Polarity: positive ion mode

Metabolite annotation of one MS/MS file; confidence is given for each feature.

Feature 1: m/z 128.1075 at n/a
[128.108, 10] C7H14NO+ precursor;[102.128, 6];[101.080, 4];[86.061, 13] C4H8NO+ loss of C3H6;[84.082, 11] C5H10N+ loss of C2H4O;[71.069, 3];[70.066, 100] C4H8N+ loss of C3H6O;[58.066, 3];[56.050, 11] C3H6N+ loss of C4H8O
Assignment: C7H14NO+; most likely C7H13NO as [M+H]+. No structure assigned. Estimated probability 0.92.

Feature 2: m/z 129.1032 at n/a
[129.103, 6] C6H13N2O+ precursor;[110.072, 11];[85.084, 3];[84.081, 100] C5H10N+ loss of CH3NO;[72.082, 3];[70.066, 21] C4H8N+ loss of C2H5NO
Assignment: Ion formula C6H13N2O+; adduct and structure open. Estimated probability 0.95.
Chance of each structure for C6H12N2O [M+H]+: NC1CCCCNC1=O: 0.25; not listed: 0.75

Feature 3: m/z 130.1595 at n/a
[102.129, 3];[89.060, 9];[87.100, 3];[86.097, 100] C5H12N+ loss of C3H8;[84.082, 9];[69.071, 7] C5H9+ loss of C3H11N
Assignment: Ion formula C8H20N+; adduct and structure open. Estimated probability 0.95.

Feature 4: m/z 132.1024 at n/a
[132.103, 33] C6H14NO2+ precursor;[88.040, 11] C3H6NO2+ loss of C3H8;[87.100, 3];[86.097, 100] C5H12N+ loss of CH2O2
Assignment: C6H14NO2+; most likely C6H13NO2 as [M+H]+. No structure assigned. Estimated probability 0.99.
Chance of each structure for C6H13NO2 [M+H]+: Leucine, CC(C)CC(N)C(=O)O: 0.49; Isoleucine, CCC(C)C(N)C(=O)O: 0.06; not listed: 0.45

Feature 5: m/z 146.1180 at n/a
[144.085, 3];[143.082, 68];[118.087, 100] C5H12NO2+ loss of C2H4;[116.072, 81] C5H10NO2+ loss of C2H6;[110.072, 4];[104.108, 11] C5H14NO+ loss of C2H2O;[85.029, 66];[84.960, 18];[84.045, 9] C4H6NO+ loss of C3H10O;[74.061, 9] C3H8NO+ loss of C4H8O
Assignment: Ion formula C7H16NO2+; adduct and structure open. Estimated probability 0.91.

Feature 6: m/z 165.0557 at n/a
[165.057, 7];[133.087, 24];[123.046, 20];[119.050, 24] C8H7O+ loss of CH2O2;[92.059, 3];[91.055, 100] C7H7+ loss of C2H2O3;[77.040, 19]
Assignment: Ion formula C9H9O3+; adduct and structure open. Estimated probability 0.96.

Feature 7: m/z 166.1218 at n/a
[137.047, 9];[133.087, 5];[121.085, 6];[120.082, 100] C8H10N+ loss of C2H6O;[103.055, 63] C8H7+ loss of C2H9NO;[93.071, 6] C7H9+ loss of C3H7NO;[91.055, 8] C7H7+ loss of C3H9NO;[84.961, 58];[79.055, 7] C6H7+ loss of C4H9NO;[77.039, 25] C6H5+ loss of C4H11NO
Assignment: Ion formula C10H16NO+; adduct and structure open. Estimated probability 1.00.

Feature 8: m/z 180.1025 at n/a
[143.119, 3];[134.097, 19] C9H12N+ loss of CH2O2;[119.074, 6];[116.072, 8] C5H10NO2+ loss of C5H4;[89.060, 10];[84.045, 29] C4H6NO+ loss of C6H8O;[72.081, 65] C4H10N+ loss of C6H4O2;[70.066, 100] C4H8N+ loss of C6H6O2
Assignment: Ion formula C10H14NO2+; adduct and structure open. Estimated probability 0.97.
Chance of each structure for C10H13NO2 [M+H]+: N-Methylphenylalanine, CNC(Cc1ccccc1)C(=O)O: 0.31; not listed: 0.69

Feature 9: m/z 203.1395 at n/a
[143.074, 21];[129.103, 13] C6H13N2O+ loss of C3H6O2;[120.082, 23] C8H10N+ loss of CH9NO3;[118.066, 54];[115.055, 18];[86.097, 100] C5H12N+ loss of C4H7NO3;[84.960, 45];[84.081, 23] C5H10N+ loss of C4H9NO3;[72.081, 29] C4H10N+ loss of C5H9NO3;[70.066, 47] C4H8N+ loss of C5H11NO3
Assignment: Ion formula C9H19N2O3+; adduct and structure open. Estimated probability 0.91.

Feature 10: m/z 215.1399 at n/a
[130.051, 3];[116.071, 6] C5H10NO2+ loss of C5H9NO;[112.087, 4];[88.040, 3];[84.081, 68] C5H10N+ loss of C5H9NO3;[74.061, 6] C3H8NO+ loss of C7H11NO2;[72.081, 100] C4H10N+ loss of C6H9NO3;[70.066, 95] C4H8N+ loss of C6H11NO3;[57.071, 7] C4H9+ loss of C6H10N2O3;[55.055, 7] C4H7+ loss of C6H12N2O3
Assignment: C10H19N2O3+; most likely C10H18N2O3 as [M+H]+. No structure assigned. Class: Carboxylic acids and derivatives. Estimated probability 0.92.
Chance of each structure for C10H18N2O3 [M+H]+: 1-[2-(propylamino)acetyl]pyrrolidine-2-carboxylic acid, CCCNCC(=O)N1CCCC1C(=O)O: 0.07; Valylproline, CC(C)C(N)C(=O)N1CCCC1C(=O)O: 0.05; 1-[2-(propan-2-ylamino)acetyl]pyrrolidine-2-carboxylic acid, CC(C)NCC(=O)N1CCCC1C(=O)O: 0.04; not listed: 0.84

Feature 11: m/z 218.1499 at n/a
[130.088, 4];[84.082, 100] C5H10N+ loss of C4H10N2O3;[72.082, 4]
Assignment: Ion formula C9H20N3O3+; adduct and structure open. Estimated probability 0.99.

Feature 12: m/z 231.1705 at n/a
[116.071, 6] C5H10NO2+ loss of C6H13NO;[89.060, 6];[87.100, 3];[86.097, 100] C5H12N+ loss of C6H11NO3;[84.960, 39];[84.081, 20] C5H10N+ loss of C6H13NO3;[72.081, 42] C4H10N+ loss of C7H13NO3;[70.066, 53] C4H8N+ loss of C7H15NO3
Assignment: C11H23N2O3+; most likely C11H22N2O3 as [M+H]+. No structure assigned. Class: Carboxylic acids and derivatives. Estimated probability 0.95.
Chance of each structure for C11H22N2O3 [M+H]+: ValylIsoleucine, CCC(C)C(NC(=O)C(N)C(C)C)C(=O)O: 0.07; Valylleucine, CC(C)CC(NC(=O)C(N)C(C)C)C(=O)O: 0.03; not listed: 0.90

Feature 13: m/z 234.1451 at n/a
[130.088, 4];[110.072, 11] C5H8N3+ loss of C4H12O4;[85.084, 4];[84.082, 100] C5H10N+ loss of C4H10N2O4;[72.082, 4]
Assignment: C9H20N3O4+; most likely C9H19N3O4 as [M+H]+. No structure assigned. Estimated probability 0.95.
Chance of each structure for C9H19N3O4 [M+H]+: Lysyl-serine, NCCCCC(N)C(=O)NC(CO)C(=O)O: 0.15; not listed: 0.85

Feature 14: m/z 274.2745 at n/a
[268.122, 9];[238.109, 13];[88.076, 71] C4H10NO+ loss of C12H26O;[71.086, 13] C5H11+;[70.066, 37] C4H8N+;[57.071, 100] C4H9+
Assignment: Ion formula C16H36NO2+; adduct and structure open. Estimated probability 0.99.
Chance of each structure: Lauryldiethanolamine, CCCCCCCCCCCCN(CCO)CCO as [M+H]+: 0.33; 2-[2-ethyldecyl(2-hydroxyethyl)amino]ethanol, CCCCCCCCC(CC)CN(CCO)CCO as [M+H]+: 0.05; Palmitic acid, CCCCCCCCCCCCCCCC(=O)O as [M+NH4]+: 0.04; not listed: 0.58

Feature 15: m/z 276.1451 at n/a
[170.050, 6];[154.085, 3];[132.103, 33] C6H14NO2+ loss of C6H8O4;[88.040, 11] C3H6NO2+ loss of C9H16O4;[87.100, 3];[86.097, 100] C5H12N+ loss of C7H10O6
Assignment: Ion formula C12H22NO6+; adduct and structure open. Estimated probability 0.99.

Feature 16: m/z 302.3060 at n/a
[104.108, 6] C5H14NO+ loss of C13H26O;[71.086, 4];[57.071, 100] C4H9+
Assignment: Ion formula C18H40NO2+; adduct and structure open. Estimated probability 0.90.

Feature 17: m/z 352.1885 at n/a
[141.103, 9] C7H13N2O+;[136.077, 6];[129.103, 18] C6H13N2O+;[113.108, 8] C6H13N2+;[86.097, 100] C5H12N+;[84.961, 34];[84.081, 55] C5H10N+;[72.081, 29] C4H10N+;[70.066, 51] C4H8N+;[60.046, 7]
Assignment: C17H26N3O5+; most likely C17H25N3O5 as [M+H]+. No structure assigned. Estimated probability 0.92.
Chance of each structure for C17H25N3O5 [M+H]+: Gly-Leu-Tyr, CC(C)CC(NC(=O)CN)C(=O)NC(Cc1ccc(O)cc1)C(=O)O: 0.14; Gly-Ile-Tyr, CCC(C)C(NC(=O)CN)C(=O)NC(Cc1ccc(O)cc1)C(=O)O: 0.05; not listed: 0.81

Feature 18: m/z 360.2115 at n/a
[141.103, 7] C7H13N2O+;[136.077, 6];[129.103, 17] C6H13N2O+;[89.060, 7] C4H9O2+;[86.097, 100] C5H12N+;[84.082, 53] C5H10N+;[84.045, 17] C4H6NO+;[72.081, 30] C4H10N+;[70.066, 50] C4H8N+;[60.046, 8]
Assignment: C16H30N3O6+; most likely C16H29N3O6 as [M+H]+. No structure assigned. Estimated probability 0.95.

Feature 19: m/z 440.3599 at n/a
[401.290, 54];[357.265, 8];[177.113, 12];[133.087, 50] C6H13O3+;[89.060, 100] C4H9O2+;[87.045, 4] C4H7O2+;[85.102, 18] C6H13+;[84.960, 17];[71.086, 21] C5H11+
Assignment: C22H50NO7+; most likely C22H46O7 as [M+NH4]+. No structure assigned. Estimated probability 0.93.
Chance of each structure for C22H46O7 [M+NH4]+: CCCCCCCCCCOCCOCCOCCOCCOCCOCCO: 0.49; not listed: 0.51

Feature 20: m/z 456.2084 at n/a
[283.264, 3];[170.050, 7];[154.085, 4];[132.103, 34] C6H14NO2+;[88.040, 13] C3H6NO2+;[87.100, 2];[86.097, 100] C5H12N+
Assignment: Ion formula C18H34NO12+; adduct and structure open. Estimated probability 0.97.
